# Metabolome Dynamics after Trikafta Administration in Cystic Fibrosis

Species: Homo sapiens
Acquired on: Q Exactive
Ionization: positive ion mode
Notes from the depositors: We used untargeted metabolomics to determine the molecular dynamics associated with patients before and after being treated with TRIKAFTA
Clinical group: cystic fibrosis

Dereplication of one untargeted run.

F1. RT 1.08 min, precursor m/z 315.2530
259.190 44 C14H27O4+ from *OC(=O)CCCCCCCCC(=O)OCCCC
203.128 100 C10H19O4+
157.123 10 C9H17O2+ from *CCCCC(=O)OCCCC
139.112 52 C9H15O+
121.101 46 C9H13+
97.101 20 C7H13+
97.065 11 C6H9O+
95.085 14 C7H11+
93.070 19 C7H9+
81.070 24 C6H9+
79.054 11 C6H7+
69.070 32 C5H9+
57.070 9 C4H9+ from *CCCC
55.054 11 C4H7+
What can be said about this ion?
Dibutyl sebacate, C18H34O4, [M+H]+, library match (level 2). SMILES CCCCOC(=O)CCCCCCCCC(=O)OCCCC. Compound class: Lipids and lipid-like molecules > Fatty Acyls.

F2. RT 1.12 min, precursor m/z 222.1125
222.112 100 C12H16NO3+ (precursor)
178.122 30 C11H16NO+ loss of CO2
163.039 13 C9H7O3+ loss of C3H9N
135.044 31 C8H7O2+ loss of C4H9NO
119.049 35 C8H7O+
118.041 17 C8H6O+•
117.013 4
107.049 5 C7H7O+
91.054 36 C7H7+
80.897 4
70.054 4
59.073 5
58.065 46 C3H8N+
56.086 4
Identity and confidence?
Ion formula C12H16NO3+; adduct and structure open.

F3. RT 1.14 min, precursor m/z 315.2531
259.191 52 C14H27O4+ from *OC(=O)CCCCCCCCC(=O)OCCCC
203.128 100 C10H19O4+
139.112 71 C9H15O+
121.101 55 C9H13+
107.086 10 C8H11+
97.101 19 C7H13+
97.065 13 C6H9O+
95.086 17 C7H11+
93.070 28 C7H9+
81.070 26 C6H9+
79.054 11 C6H7+
69.070 40 C5H9+
67.054 10 C5H7+
55.055 13 C4H7+
Which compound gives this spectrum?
Dibutyl sebacate, C18H34O4, [M+H]+, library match (level 2). SMILES CCCCOC(=O)CCCCCCCCC(=O)OCCCC A positional isomer or stereoisomer could give the same spectrum. Class: Lipids and lipid-like molecules > Fatty Acyls.

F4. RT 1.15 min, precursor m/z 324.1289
321.807 3
163.060 7 C6H11O5+
145.050 19 C6H9O4+
127.039 100 C6H7O3+
109.028 3
99.044 41 C5H7O2+
97.029 7 C5H5O2+
85.028 43 C4H5O2+
81.034 7 C5H5O+
73.029 3
71.049 8 C4H7O+
69.034 10 C4H5O+
61.029 5 C2H5O2+
55.018 3
What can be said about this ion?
Ion C12H22NO9+, likely [M+NH4]+ of C12H18O9; structure open.

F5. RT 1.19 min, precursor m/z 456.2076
438.197 50 C18H32NO11+ loss of H2O
392.190 11
276.144 100 C12H22NO6+
258.133 28
230.139 19 C11H20NO4+
210.113 17 C11H16NO3+
132.102 10 C6H14NO2+
97.029 13 C5H5O2+
88.039 11 C3H6NO2+
87.031 10
86.096 25 C5H12N+
85.028 25 C4H5O2+
81.034 9 C5H5O+
69.034 12 C4H5O+
Identity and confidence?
Ion C18H34NO12+, likely [M+H]+ of C18H33NO12; structure open.
Chance of each structure for C18H33NO12 [M+H]+: CC(C)CC(NCC1(O)OCC(O)C(OC2OC(CO)C(O)C(O)C2O)C1O)C(=O)O: 0.22; CC(C)CC(NCC1(O)OC(CO)C(OC2OC(CO)C(O)C(O)C2O)C1O)C(=O)O: 0.13; something else: 0.65

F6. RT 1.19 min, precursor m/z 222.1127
222.112 100 C12H16NO3+ (precursor)
178.123 35 C11H16NO+ loss of CO2
169.099 5
163.039 18 C9H7O3+ loss of C3H9N
135.044 34 C8H7O2+ loss of C4H9NO
119.049 46 C8H7O+
118.041 12 C8H6O+•
107.049 9 C7H7O+
91.054 40 C7H7+
59.073 6
58.065 56 C3H8N+
57.952 4
Best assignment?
Ion formula C12H16NO3+; adduct and structure open.

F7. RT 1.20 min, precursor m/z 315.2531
259.190 41 C14H27O4+ from *OC(=O)CCCCCCCCC(=O)OCCCC
203.128 100 C10H19O4+
139.112 52 C9H15O+
121.101 43 C9H13+
97.101 16 C7H13+
97.065 10 C6H9O+
95.086 15 C7H11+
93.070 27 C7H9+
81.070 23 C6H9+
79.054 9 C6H7+
69.070 27 C5H9+
67.054 12 C5H7+
57.070 9 C4H9+ from *CCCC
55.054 8 C4H7+
Which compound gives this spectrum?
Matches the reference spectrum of Dibutyl sebacate. Formula C18H34O4, ion [M+H]+, structure CCCCOC(=O)CCCCCCCCC(=O)OCCCC. Isomers are not excluded. Belongs to Lipids and lipid-like molecules / Fatty Acyls.

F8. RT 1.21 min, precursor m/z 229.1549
229.155 100 C11H21N2O3+ (precursor)
221.045 5
199.972 5
187.216 5
142.086 22 C7H12NO2+ loss of C4H9NO
70.065 23 C4H8N+
60.081 5 C3H10N+
56.078 4
54.968 4
Which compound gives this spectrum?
Ion formula C11H21N2O3+; adduct and structure open. Likely class: Carboxylic acids and derivatives.
Chance of each structure: Tmap, CC(C(=O)N1CCCC1C(=O)[O-])[N+](C)(C)C as [M]+: 0.10; C[N+](C)(C)CCC(=O)N1CCCC1C(=O)O as [M]+ (in silico): 0.03; something else: 0.87

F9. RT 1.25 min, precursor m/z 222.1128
222.112 100 C12H16NO3+ (precursor)
205.770 5
178.123 38 C11H16NO+ loss of CO2
163.039 17 C9H7O3+ loss of C3H9N
135.044 41 C8H7O2+ loss of C4H9NO
119.049 51 C8H7O+
118.041 13 C8H6O+•
107.049 9 C7H7O+
91.054 37 C7H7+
59.073 6
58.065 61 C3H8N+
58.036 5
Which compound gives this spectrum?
Ion formula C12H16NO3+; adduct and structure open.

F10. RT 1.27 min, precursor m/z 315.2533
259.190 38 C14H27O4+ from *OC(=O)CCCCCCCCC(=O)OCCCC
203.128 100 C10H19O4+
157.122 12 C9H17O2+ from *CCCCC(=O)OCCCC
149.096 10 C10H13O+
139.112 56 C9H15O+
121.101 44 C9H13+
97.101 17 C7H13+
97.065 11 C6H9O+
95.086 12 C7H11+
93.070 26 C7H9+
81.070 28 C6H9+
79.054 10 C6H7+
69.070 35 C5H9+
55.055 11 C4H7+
Which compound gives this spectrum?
Neutral formula C18H34O4 ([M+H]+); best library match Dibutyl sebacate, SMILES CCCCOC(=O)CCCCCCCCC(=O)OCCCC. No standard was run, so an isomer is possible. Belongs to Lipids and lipid-like molecules / Fatty Acyls.

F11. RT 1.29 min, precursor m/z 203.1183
203.116 6 C12H15N2O+ (precursor)
186.091 100 C12H12NO+ loss of NH3
174.091 54 C11H12NO+ loss of CH3N
171.068 16 C11H9NO+•
160.076 15 C10H10NO+ loss of C2H5N
159.067 8
86.096 83
Annotation?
Ion C12H15N2O+, likely [M+H]+ of C12H14N2O; structure open.
Chance of each structure for C12H14N2O [M+H]+: Tetrahydroharmol, CC1NCCc2c1[nH]c1cc(O)ccc21: 0.21; Pinoline, COc1ccc2[nH]c3c(c2c1)CCNC3: 0.07; 1-methyl-2,3,4,9-tetrahydro-1H-pyrido[3,4-b]indol-6-ol, CC1NCCc2c1[nH]c1ccc(O)cc21: 0.04; something else: 0.68

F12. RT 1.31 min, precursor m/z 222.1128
222.112 100 C12H16NO3+ (precursor)
178.123 42 C11H16NO+ loss of CO2
163.038 25 C9H7O3+ loss of C3H9N
135.044 46 C8H7O2+ loss of C4H9NO
119.049 52 C8H7O+
118.041 19 C8H6O+•
107.049 8 C7H7O+
102.029 5
91.054 45 C7H7+
59.073 5
58.065 52 C3H8N+
What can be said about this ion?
Ion formula C12H16NO3+; adduct and structure open.

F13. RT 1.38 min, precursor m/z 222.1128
222.113 100 C12H16NO3+ (precursor)
178.123 34 C11H16NO+ loss of CO2
163.039 14 C9H7O3+ loss of C3H9N
135.044 31 C8H7O2+ loss of C4H9NO
126.978 5
119.049 40 C8H7O+
118.041 17 C8H6O+•
91.054 35 C7H7+
59.073 9
58.065 52 C3H8N+
Which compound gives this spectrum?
Ion formula C12H16NO3+; adduct and structure open.

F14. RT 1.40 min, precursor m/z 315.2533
259.190 48 C14H27O4+ from *OC(=O)CCCCCCCCC(=O)OCCCC
203.128 100 C10H19O4+
139.112 48 C9H15O+
121.101 42 C9H13+
107.085 8 C8H11+
97.101 14 C7H13+
97.065 11 C6H9O+
95.085 9 C7H11+
93.070 20 C7H9+
83.049 9 C5H7O+
81.070 26 C6H9+
79.054 9 C6H7+
69.070 27 C5H9+
55.054 9 C4H7+
What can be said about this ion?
[M+H]+, C18H34O4, C(CCCCCCC(=O)OCCCC)CC(=O)OCCCC, Dibutyl sebacate [level 2]. (Lipids and lipid-like molecules / Fatty Acyls)

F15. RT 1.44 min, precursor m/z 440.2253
440.225 100 C18H30N7O6+ (precursor)
282.306 4
268.139 9
181.097 5 C9H13N2O2+
173.092 26 C7H13N2O3+
152.082 5 C7H10N3O+
127.087 4 C6H11N2O+
124.885 3
116.071 43 C5H10NO2+
115.087 9 C5H11N2O+
112.087 17 C5H10N3+
84.044 10 C4H6NO+
70.065 47 C4H8N+
65.996 3
Best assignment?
Ion C18H30N7O6+, likely [M+H]+ of C18H29N7O6; structure open. Likely class: Polypeptides.
Chance of each structure for C18H29N7O6 [M+H]+: N=C(N)NCCCC(NC(=O)C1CCC(=O)N1)C(=O)NCC(=O)N1CCCC1C(=O)O (in silico): 0.21; something else: 0.79

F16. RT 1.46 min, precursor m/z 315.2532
259.190 44 C14H27O4+ from *OC(=O)CCCCCCCCC(=O)OCCCC
203.128 100 C10H19O4+
139.112 53 C9H15O+
121.101 49 C9H13+
107.085 9 C8H11+
97.101 15 C7H13+
97.065 10 C6H9O+
95.086 14 C7H11+
93.070 28 C7H9+
81.070 25 C6H9+
79.054 16 C6H7+
69.070 32 C5H9+
67.054 10 C5H7+
55.055 16 C4H7+
Annotation?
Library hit: Dibutyl sebacate; C18H34O4; [M+H]+; CCCCOC(=O)CCCCCCCCC(=O)OCCCC. Belongs to Lipids and lipid-like molecules / Fatty Acyls.

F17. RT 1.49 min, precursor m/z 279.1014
279.098 8 C10H19N2O5S+ (precursor)
205.087 3
168.066 4 C8H10NO3+
150.058 21 C5H12NO2S+
149.023 100 C8H5O3+
133.032 20 C5H9O2S+
130.050 4 C5H8NO3+
121.029 4
104.053 17 C4H10NS+
102.055 3 C4H8NO2+
84.044 21 C4H6NO+
61.011 4 C2H5S+
57.070 3
56.050 10 C3H6N+
Best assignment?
[M+H]+ of C10H18N2O5S. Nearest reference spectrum gamma-Glutamylmethionine, CSCCC(N=C(O)CCC(N)C(=O)O)C(=O)O; the fit is partial, so an isomer is as likely. Class: Organic acids and derivatives / Carboxylic acids and derivatives.

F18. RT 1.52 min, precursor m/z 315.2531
259.190 48 C14H27O4+ from *OC(=O)CCCCCCCCC(=O)OCCCC
203.128 100 C10H19O4+
149.096 10 C10H13O+
139.112 53 C9H15O+
121.101 50 C9H13+
107.085 10 C8H11+
97.101 17 C7H13+
97.065 14 C6H9O+
95.085 17 C7H11+
93.070 26 C7H9+
81.070 25 C6H9+
79.054 9 C6H7+
69.070 39 C5H9+
67.054 9 C5H7+
What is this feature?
Level 2: Dibutyl sebacate | C18H34O4 | [M+H]+ | CCCCOC(=O)CCCCCCCCC(=O)OCCCC. Belongs to Lipids and lipid-like molecules / Fatty Acyls.

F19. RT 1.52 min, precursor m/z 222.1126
222.112 100 C12H16NO3+ (precursor)
181.025 5
178.122 29 C11H16NO+ loss of CO2
163.039 20 C9H7O3+ loss of C3H9N
135.044 37 C8H7O2+ loss of C4H9NO
119.049 48 C8H7O+
118.041 12 C8H6O+•
107.049 10 C7H7O+
91.054 44 C7H7+
59.073 8
58.065 52 C3H8N+
Annotation?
Ion formula C12H16NO3+; adduct and structure open.

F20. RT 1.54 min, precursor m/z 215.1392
215.140 15 C10H19N2O3+ (precursor)
169.060 5
116.071 100 C5H10NO2+ from *N1CCCC1C(=O)O
95.086 5
72.081 79 C4H10N+ valine immonium
70.065 28 C4H8N+ pyrrolinium (proline/pyrrolidine immonium)
56.932 4
55.054 8 C4H7+
Identity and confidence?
[M+H]+ of Valylproline (C10H18N2O3); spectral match. CC(C)C(N)C(=O)N1CCCC1C(=O)O. Class: Organic acids and derivatives / Carboxylic acids and derivatives.

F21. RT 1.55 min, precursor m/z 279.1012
279.100 16 C10H19N2O5S+ (precursor)
262.074 5
216.068 4
168.065 5 C8H10NO3+
150.058 58 C5H12NO2S+
149.023 100 C8H5O3+
133.032 28 C5H9O2S+
130.050 8 C5H8NO3+
121.028 4
104.053 38 C4H10NS+
84.044 54 C4H6NO+
61.011 10 C2H5S+
57.070 4
56.050 23 C3H6N+
Annotation?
[M+H]+ of C10H18N2O5S. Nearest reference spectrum gamma-Glutamylmethionine, CSCCC(N=C(O)CCC(N)C(=O)O)C(=O)O; the fit is partial, so an isomer is as likely. Belongs to Carboxylic acids and derivatives.

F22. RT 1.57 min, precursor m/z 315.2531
259.190 45 C14H27O4+ from *OC(=O)CCCCCCCCC(=O)OCCCC
203.128 100 C10H19O4+
185.117 8 C10H17O3+
149.096 8 C10H13O+
139.112 51 C9H15O+
121.101 45 C9H13+
97.101 19 C7H13+
97.065 10 C6H9O+
95.086 10 C7H11+
93.070 19 C7H9+
81.070 24 C6H9+
79.054 11 C6H7+
69.070 30 C5H9+
55.055 9 C4H7+
What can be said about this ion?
Neutral formula C18H34O4 ([M+H]+); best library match Dibutyl sebacate, SMILES CCCCOC(=O)CCCCCCCCC(=O)OCCCC. Class: Lipids and lipid-like molecules > Fatty Acyls.

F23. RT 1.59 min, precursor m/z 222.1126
222.112 100 C12H16NO3+ (precursor)
178.123 32 C11H16NO+ loss of CO2
163.039 13 C9H7O3+ loss of C3H9N
135.044 31 C8H7O2+ loss of C4H9NO
119.049 53 C8H7O+
118.041 19 C8H6O+•
107.049 6 C7H7O+
91.054 48 C7H7+
59.073 5
58.065 52 C3H8N+
Best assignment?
Ion formula C12H16NO3+; adduct and structure open.

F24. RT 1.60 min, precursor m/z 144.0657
144.066 9 C6H10NO3+ (precursor)
126.037 3
117.980 6
116.972 17
116.071 5 C5H10NO2+ loss of CO
113.029 3
98.060 7 C5H8NO+ loss of CH2O2
88.039 2
84.960 3
84.044 100 C4H6NO+ loss of C2H4O2
58.943 4
56.050 6 C3H6N+ loss of C3H4O3
55.055 3
Identity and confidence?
Ion formula C6H10NO3+; adduct and structure open. Likely class: Carboxylic acids and derivatives.
Chance of each structure: Methyl L-pyroglutamate, COC(=O)C1CCC(O)=N1 as [M+H]+: 0.36; Glutamic acid gamma methyl ester, COC(=O)CCC(N)C(=O)O as [M+H-H2O]+: 0.05; methyl glutamate, COC(=O)C(N)CCC(=O)O as [M+H-H2O]+: 0.04; something else: 0.55

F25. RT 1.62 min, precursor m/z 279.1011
279.098 10 C10H19N2O5S+ (precursor)
262.074 5
168.065 5 C8H10NO3+
150.058 48 C5H12NO2S+
149.023 100 C8H5O3+
133.032 30 C5H9O2S+
130.050 8 C5H8NO3+
121.029 4
104.053 37 C4H10NS+
102.055 6 C4H8NO2+
84.044 45 C4H6NO+
61.011 11 C2H5S+
57.070 5
56.050 22 C3H6N+
Best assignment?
Tentative: gamma-Glutamylmethionine (C10H18N2O5S, [M+H]+), CSCCC(N=C(O)CCC(N)C(=O)O)C(=O)O, or a close isomer. Compound class: Carboxylic acids and derivatives.

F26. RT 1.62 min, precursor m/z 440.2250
440.225 100 C18H30N7O6+ (precursor)
268.141 12 C11H18N5O3+
251.114 5 C11H15N4O3+
240.145 8 C10H18N5O2+
209.092 10 C10H13N2O3+
181.098 8 C9H13N2O2+
173.092 26 C7H13N2O3+
129.065 4 C5H9N2O2+
116.071 38 C5H10NO2+
115.086 9 C5H11N2O+
112.087 15 C5H10N3+
95.060 6 C5H7N2+
84.044 11 C4H6NO+
70.065 51 C4H8N+
Identity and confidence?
Ion C18H30N7O6+, likely [M+H]+ of C18H29N7O6; structure open. Likely class: Polypeptides.
Chance of each structure for C18H29N7O6 [M+H]+: N=C(N)NCCCC(NC(=O)C1CCC(=O)N1)C(=O)NCC(=O)N1CCCC1C(=O)O (in silico): 0.21; something else: 0.79

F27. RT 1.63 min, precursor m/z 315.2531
259.190 51 C14H27O4+ from *OC(=O)CCCCCCCCC(=O)OCCCC
203.128 100 C10H19O4+
139.112 54 C9H15O+
121.101 49 C9H13+
97.101 14 C7H13+
97.065 12 C6H9O+
95.085 15 C7H11+
93.070 21 C7H9+
81.070 27 C6H9+
79.054 12 C6H7+
69.070 38 C5H9+
67.054 9 C5H7+
57.070 9 C4H9+ from *CCCC
55.055 12 C4H7+
Identity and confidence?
[M+H]+ of Dibutyl sebacate (C18H34O4); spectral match. C(CCCCCC(=O)OCCCC)CCC(=O)OCCCC Stereochemistry is not determined. Class: Lipids and lipid-like molecules > Fatty Acyls.

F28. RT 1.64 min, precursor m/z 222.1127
222.112 100 C12H16NO3+ (precursor)
178.122 43 C11H16NO+ loss of CO2
163.039 12 C9H7O3+ loss of C3H9N
147.890 5
135.044 34 C8H7O2+ loss of C4H9NO
119.049 57 C8H7O+
118.041 17 C8H6O+•
107.049 9 C7H7O+
91.054 41 C7H7+
74.950 4
62.087 4
59.073 7
58.065 61 C3H8N+
Which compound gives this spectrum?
Ion formula C12H16NO3+; adduct and structure open.

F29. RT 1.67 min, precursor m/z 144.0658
144.066 14 C6H10NO3+ (precursor)
117.980 8
116.972 15
116.071 2
109.064 2
104.971 2
98.060 6 C5H8NO+ loss of CH2O2
88.039 3
84.044 100 C4H6NO+ loss of C2H4O2
58.943 8
56.050 5 C3H6N+ loss of C3H4O3
Which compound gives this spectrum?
Ion formula C6H10NO3+; adduct and structure open.
Chance of each structure: Methyl L-pyroglutamate, COC(=O)C1CCC(O)=N1 as [M+H]+: 0.35; Glutamic acid gamma methyl ester, COC(=O)CCC(N)C(=O)O as [M+H-H2O]+: 0.05; methyl glutamate, COC(=O)C(N)CCC(=O)O as [M+H-H2O]+: 0.04; something else: 0.56

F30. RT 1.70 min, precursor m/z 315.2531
259.190 55 C14H27O4+ from *OC(=O)CCCCCCCCC(=O)OCCCC
203.128 100 C10H19O4+
149.096 15 C10H13O+
139.112 57 C9H15O+
121.101 53 C9H13+
97.101 20 C7H13+
97.065 16 C6H9O+
95.086 18 C7H11+
93.070 21 C7H9+
81.070 29 C6H9+
79.054 12 C6H7+
69.070 41 C5H9+
67.054 14 C5H7+
57.070 11 C4H9+ from *CCCC
Which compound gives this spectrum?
Level 2: Dibutyl sebacate | C18H34O4 | [M+H]+ | O(CCCC)C(=O)CCCCCCCCC(=O)OCCCC Isomers are not excluded. Belongs to Lipids and lipid-like molecules / Fatty Acyls.
